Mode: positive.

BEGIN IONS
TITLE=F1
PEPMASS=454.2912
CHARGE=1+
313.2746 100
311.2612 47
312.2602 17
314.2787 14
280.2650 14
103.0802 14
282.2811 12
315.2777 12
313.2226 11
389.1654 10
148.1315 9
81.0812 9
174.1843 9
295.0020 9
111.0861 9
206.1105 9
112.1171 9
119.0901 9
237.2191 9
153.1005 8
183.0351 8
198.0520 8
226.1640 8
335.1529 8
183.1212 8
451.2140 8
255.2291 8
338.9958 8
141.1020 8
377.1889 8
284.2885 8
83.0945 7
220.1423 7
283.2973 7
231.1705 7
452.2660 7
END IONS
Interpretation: Fragments are those of a lysophosphatidylethanolamine. Mass fits LPE 16:0, C21H44NO7P, as [M+H]+. The spectrum gives chain length, not branching or attachment site. Retention time: 401 s.
Annotated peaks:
  174.1843: C10H24NO+
  198.0520: C5H13NO5P+
  280.2650: C18H34NO+
  313.2746: C19H37O3+

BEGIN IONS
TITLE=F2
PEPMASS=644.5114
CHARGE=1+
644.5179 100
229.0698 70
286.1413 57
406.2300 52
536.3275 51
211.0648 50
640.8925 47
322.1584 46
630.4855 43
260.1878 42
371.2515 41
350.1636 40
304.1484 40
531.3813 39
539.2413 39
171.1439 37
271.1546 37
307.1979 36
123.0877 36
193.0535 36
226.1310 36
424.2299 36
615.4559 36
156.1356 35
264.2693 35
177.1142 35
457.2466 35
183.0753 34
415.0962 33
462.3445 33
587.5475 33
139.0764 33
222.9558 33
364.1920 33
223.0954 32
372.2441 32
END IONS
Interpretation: HexCer 18:1;O2/12:0, C36H69NO8, [M+H]+; hexosylceramide by its class-specific fragments. Retention time: 672 s.
Annotated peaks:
  139.0764: C8H11O2+
  223.0954: C12H15O4+
  229.0698: C10H13O6+
  264.2693: C18H34N+
  271.1546: C14H23O5+
  286.1413: C14H22O6+•
  462.3445: C24H48NO7+

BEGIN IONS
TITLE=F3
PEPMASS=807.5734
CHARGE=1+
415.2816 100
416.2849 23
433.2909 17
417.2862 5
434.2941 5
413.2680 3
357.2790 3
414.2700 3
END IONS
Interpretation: Composition C48H80NaO8+; not identified further. Class: Steroids and steroid derivatives. Estimated probability 0.97. Retention time: 385 s.

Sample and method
Species: Mus musculus
Mass spectrometer: maXis
Health: healthy
Sex: female
Method: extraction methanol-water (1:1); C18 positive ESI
Genotype: specific pathogen free
Extract: methanol-water (1:1)
Data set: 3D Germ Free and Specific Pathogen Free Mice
